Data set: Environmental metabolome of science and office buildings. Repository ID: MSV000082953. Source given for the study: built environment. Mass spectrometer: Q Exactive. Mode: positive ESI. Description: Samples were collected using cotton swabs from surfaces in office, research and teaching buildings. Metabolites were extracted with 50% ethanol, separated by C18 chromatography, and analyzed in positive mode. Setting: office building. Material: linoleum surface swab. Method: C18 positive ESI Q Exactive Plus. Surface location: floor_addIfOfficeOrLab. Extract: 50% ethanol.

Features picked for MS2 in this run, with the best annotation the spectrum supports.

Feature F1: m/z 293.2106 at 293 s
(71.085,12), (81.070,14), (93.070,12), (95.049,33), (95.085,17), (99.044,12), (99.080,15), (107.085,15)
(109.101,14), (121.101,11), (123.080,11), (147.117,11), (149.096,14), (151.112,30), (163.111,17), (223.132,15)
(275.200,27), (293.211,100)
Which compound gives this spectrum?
The ion is C18H29O3+.

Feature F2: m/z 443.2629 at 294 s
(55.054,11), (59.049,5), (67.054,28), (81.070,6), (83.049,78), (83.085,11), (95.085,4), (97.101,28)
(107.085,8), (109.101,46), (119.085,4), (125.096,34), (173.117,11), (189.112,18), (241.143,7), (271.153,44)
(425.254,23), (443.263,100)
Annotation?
Tentative composition C23H39O8+.

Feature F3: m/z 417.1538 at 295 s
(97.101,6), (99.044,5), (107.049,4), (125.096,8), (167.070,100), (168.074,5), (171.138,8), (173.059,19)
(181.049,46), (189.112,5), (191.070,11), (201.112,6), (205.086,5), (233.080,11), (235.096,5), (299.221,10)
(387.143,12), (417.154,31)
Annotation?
The ion is C22H25O8+.

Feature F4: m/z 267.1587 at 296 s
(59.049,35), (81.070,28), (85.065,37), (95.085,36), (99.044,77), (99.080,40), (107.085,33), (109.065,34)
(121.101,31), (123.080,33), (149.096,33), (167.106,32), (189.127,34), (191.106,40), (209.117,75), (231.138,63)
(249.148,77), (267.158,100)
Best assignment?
Fragments: 249.148 C15H21O3+, 99.044 C5H7O2+. The ion is C15H23O4+.

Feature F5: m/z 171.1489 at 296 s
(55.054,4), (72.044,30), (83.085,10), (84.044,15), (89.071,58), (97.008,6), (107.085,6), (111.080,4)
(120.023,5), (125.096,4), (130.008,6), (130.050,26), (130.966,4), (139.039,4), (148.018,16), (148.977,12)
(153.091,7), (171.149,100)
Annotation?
Ion C9H19N2O+, likely [M+H]+ of C9H18N2O; structure open.
Candidates for C9H18N2O [M+H]+, with the chance of each: 3-Cyclohexyl-1,1-dimethylurea, CN(C)C(=O)NC1CCCCC1: 0.14 | none of these: 0.86

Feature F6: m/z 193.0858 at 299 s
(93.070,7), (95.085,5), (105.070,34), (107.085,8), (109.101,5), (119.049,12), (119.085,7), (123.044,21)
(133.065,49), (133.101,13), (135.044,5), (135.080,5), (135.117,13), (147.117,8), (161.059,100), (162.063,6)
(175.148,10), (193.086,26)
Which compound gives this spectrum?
Peaks explained: 161.059 C10H9O2+, 133.065 C9H9O+, 123.044 C7H7O2+, 119.049 C8H7O+, 107.085 C8H11+, 105.070 C8H9+. The ion is C11H13O3+.

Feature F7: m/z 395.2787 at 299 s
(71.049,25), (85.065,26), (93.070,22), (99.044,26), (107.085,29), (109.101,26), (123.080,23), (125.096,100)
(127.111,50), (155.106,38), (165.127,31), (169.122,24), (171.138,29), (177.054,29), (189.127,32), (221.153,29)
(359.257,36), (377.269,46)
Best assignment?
The ion is C23H39O5+.

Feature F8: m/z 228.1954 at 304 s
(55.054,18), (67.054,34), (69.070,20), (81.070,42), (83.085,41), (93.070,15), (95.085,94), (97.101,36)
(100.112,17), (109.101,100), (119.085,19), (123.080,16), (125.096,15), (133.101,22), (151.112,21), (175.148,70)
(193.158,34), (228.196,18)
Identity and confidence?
The ion is C13H26NO2+. Class: Fatty Acyls.

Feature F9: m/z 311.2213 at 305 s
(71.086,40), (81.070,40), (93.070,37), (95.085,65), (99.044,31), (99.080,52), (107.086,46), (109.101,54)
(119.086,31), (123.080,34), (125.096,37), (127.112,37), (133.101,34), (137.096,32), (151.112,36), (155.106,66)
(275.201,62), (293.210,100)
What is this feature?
The ion is C18H31O4+.

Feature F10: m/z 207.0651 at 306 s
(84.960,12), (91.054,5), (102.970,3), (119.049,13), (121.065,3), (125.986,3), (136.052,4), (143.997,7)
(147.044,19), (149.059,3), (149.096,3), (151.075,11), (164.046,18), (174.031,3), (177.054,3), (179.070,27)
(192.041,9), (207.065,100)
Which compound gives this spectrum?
The ion is C11H11O4+.

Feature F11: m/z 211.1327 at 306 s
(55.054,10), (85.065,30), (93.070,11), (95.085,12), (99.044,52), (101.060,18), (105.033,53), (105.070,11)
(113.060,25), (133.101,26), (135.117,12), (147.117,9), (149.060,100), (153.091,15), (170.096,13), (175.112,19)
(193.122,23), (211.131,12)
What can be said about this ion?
The ion is C12H19O3+.

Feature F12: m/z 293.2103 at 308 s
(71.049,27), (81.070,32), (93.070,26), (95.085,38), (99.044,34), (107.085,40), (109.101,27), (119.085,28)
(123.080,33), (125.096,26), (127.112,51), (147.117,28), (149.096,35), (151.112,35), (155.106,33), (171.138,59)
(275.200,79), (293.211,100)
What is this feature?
The ion is C18H29O3+.

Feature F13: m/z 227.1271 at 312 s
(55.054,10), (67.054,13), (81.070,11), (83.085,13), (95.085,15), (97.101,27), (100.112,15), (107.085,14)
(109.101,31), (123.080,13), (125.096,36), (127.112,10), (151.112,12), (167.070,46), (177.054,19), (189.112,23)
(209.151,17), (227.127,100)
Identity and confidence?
Peaks explained: 189.112 C9H17O4+, 167.070 C9H11O3+, 125.096 C8H13O+, 109.101 C8H13+, 97.101 C7H13+, 95.085 C7H11+. The ion is C12H19O4+.

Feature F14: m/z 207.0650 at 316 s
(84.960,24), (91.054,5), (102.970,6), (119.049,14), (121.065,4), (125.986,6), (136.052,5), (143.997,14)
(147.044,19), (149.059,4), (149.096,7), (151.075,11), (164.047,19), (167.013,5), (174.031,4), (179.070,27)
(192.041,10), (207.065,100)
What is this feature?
Fragment formulas: 179.070 C10H11O3+, 151.075 C9H11O2+, 147.044 C9H7O2+, 119.049 C8H7O+. Ion C11H11O4+, likely [M+H]+ of C11H10O4; structure open.

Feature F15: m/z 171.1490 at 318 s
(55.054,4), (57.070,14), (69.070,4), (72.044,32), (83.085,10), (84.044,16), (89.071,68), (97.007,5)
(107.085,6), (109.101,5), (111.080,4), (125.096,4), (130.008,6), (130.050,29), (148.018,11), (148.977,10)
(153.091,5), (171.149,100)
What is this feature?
Ion C9H19N2O+, likely [M+H]+ of C9H18N2O; structure open.
Candidates for C9H18N2O [M+H]+, with the chance of each: 3-Cyclohexyl-1,1-dimethylurea, CN(C)C(=O)NC1CCCCC1: 0.14 | none of these: 0.86

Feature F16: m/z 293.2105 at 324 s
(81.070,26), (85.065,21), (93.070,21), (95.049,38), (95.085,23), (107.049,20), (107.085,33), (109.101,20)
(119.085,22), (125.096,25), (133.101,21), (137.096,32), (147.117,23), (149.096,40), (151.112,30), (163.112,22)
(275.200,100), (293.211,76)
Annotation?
Fragments: 275.200 C18H27O2+, 149.096 C10H13O+, 107.085 C8H11+, 95.049 C6H7O+. The ion is C18H29O3+. Class: Fatty Acyls.

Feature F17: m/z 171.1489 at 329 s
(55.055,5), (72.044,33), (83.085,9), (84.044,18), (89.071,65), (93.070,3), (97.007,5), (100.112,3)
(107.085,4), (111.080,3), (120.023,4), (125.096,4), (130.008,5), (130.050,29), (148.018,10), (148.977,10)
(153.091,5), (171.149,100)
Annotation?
Main product ions: 89.071 C3H9N2O+, 72.044 C3H6NO+. Ion C9H19N2O+, likely [M+H]+ of C9H18N2O; structure open.
Candidates for C9H18N2O [M+H]+, with the chance of each: 3-Cyclohexyl-1,1-dimethylurea, CN(C)C(=O)NC1CCCCC1: 0.14 | none of these: 0.86

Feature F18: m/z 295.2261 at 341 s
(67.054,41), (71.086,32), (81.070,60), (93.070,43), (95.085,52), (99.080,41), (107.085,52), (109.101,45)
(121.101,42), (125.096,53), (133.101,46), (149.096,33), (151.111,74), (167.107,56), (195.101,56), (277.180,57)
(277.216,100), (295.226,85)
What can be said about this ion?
Ion C18H31O3+, likely [M+H]+ of C18H30O3; structure open.

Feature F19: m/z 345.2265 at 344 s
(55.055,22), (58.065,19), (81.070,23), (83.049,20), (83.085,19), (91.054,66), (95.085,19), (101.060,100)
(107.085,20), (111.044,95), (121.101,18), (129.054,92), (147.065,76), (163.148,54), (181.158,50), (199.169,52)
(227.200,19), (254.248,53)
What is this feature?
Ion C18H33O6+, likely [M+H]+ of C18H32O6; structure open.
Candidates for C18H32O6 [M+H]+, with the chance of each: O=C(O)CCCCCCCCCCCOC(=O)CCCCC(=O)O (in silico): 0.12 | none of these: 0.88

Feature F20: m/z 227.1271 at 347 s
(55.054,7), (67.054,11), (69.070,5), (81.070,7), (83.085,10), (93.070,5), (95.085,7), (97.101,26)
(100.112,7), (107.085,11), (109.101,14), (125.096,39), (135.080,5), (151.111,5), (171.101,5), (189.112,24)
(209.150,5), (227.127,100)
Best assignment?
Assigned ions: 125.096 C8H13O+, 97.101 C7H13+. The ion is C12H19O4+.

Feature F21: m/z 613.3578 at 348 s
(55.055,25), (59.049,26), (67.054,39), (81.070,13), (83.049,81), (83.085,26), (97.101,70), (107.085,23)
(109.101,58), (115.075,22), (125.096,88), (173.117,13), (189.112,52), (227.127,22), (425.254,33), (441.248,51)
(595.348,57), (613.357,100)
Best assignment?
Tentative composition C32H53O11+. This ion alone may not settle the call.

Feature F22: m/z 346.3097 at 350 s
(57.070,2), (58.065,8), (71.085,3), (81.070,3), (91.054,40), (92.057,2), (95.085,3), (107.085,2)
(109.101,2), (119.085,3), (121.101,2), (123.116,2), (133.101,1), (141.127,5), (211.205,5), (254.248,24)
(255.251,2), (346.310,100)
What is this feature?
Ion C23H40NO+, likely [M]+ of C23H40NO; structure open.
Candidates for C23H40NO [M]+, with the chance of each: CC(=O)CCCCCCCCCCCC[N+](C)(C)Cc1ccccc1: 0.11 | none of these: 0.89

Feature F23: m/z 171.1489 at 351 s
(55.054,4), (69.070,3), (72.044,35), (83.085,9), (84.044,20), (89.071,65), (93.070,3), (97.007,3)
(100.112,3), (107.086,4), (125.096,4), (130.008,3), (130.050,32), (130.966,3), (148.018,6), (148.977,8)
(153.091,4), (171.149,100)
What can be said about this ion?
Ion C9H19N2O+, likely [M+H]+ of C9H18N2O; structure open.
Candidates for C9H18N2O [M+H]+, with the chance of each: 3-Cyclohexyl-1,1-dimethylurea, CN(C)C(=O)NC1CCCCC1: 0.14 | none of these: 0.86

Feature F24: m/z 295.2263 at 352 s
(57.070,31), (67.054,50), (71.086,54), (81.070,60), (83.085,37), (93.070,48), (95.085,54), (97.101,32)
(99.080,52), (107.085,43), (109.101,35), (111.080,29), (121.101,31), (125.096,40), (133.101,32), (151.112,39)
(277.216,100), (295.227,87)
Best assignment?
The ion is C18H31O3+.

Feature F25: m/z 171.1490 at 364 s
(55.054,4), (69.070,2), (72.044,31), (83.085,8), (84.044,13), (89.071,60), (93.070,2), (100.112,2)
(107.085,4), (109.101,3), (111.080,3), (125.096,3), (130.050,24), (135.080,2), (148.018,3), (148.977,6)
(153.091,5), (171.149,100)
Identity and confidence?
Main product ions: 107.085 C8H11+, 89.071 C3H9N2O+, 84.044 C4H6NO+, 83.085 C6H11+, 72.044 C3H6NO+, 55.054 C4H7+. Ion C9H19N2O+, likely [M+H]+ of C9H18N2O; structure open.
Candidates for C9H18N2O [M+H]+, with the chance of each: 3-Cyclohexyl-1,1-dimethylurea, CN(C)C(=O)NC1CCCCC1: 0.14 | none of these: 0.86

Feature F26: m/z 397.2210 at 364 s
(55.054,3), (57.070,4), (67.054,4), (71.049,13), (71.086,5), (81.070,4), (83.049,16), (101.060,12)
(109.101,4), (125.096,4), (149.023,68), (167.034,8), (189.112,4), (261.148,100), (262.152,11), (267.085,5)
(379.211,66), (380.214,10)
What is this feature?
Formula only (level 4): ion C21H33O7+; adduct uncertain.

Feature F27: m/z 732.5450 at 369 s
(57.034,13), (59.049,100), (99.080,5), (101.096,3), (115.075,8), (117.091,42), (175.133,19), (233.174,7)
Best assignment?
[M+NH4]+ of C36H74O13: PPG (12), CC(O)COC(C)COC(C)COC(C)COC(C)COC(C)COC(C)COC(C)COC(C)COC(C)COC(C)COC(C)CO.
Candidates for C36H74O13 [M+NH4]+, with the chance of each: PPG (12), CC(O)COC(C)COC(C)COC(C)COC(C)COC(C)COC(C)COC(C)COC(C)COC(C)COC(C)COC(C)CO: 0.95 | none of these: 0.05

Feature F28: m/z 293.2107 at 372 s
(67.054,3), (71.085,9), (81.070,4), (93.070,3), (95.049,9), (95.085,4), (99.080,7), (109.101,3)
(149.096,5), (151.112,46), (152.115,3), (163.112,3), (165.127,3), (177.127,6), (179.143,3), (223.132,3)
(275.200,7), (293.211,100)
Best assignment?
The ion is C18H29O3+.

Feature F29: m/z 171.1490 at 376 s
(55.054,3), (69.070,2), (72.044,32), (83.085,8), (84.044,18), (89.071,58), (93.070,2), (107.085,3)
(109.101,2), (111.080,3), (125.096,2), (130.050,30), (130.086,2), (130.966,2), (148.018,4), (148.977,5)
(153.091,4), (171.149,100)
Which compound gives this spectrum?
Ion C9H19N2O+, likely [M+H]+ of C9H18N2O; structure open.
Candidates for C9H18N2O [M+H]+, with the chance of each: 3-Cyclohexyl-1,1-dimethylurea, CN(C)C(=O)NC1CCCCC1: 0.14 | none of these: 0.86
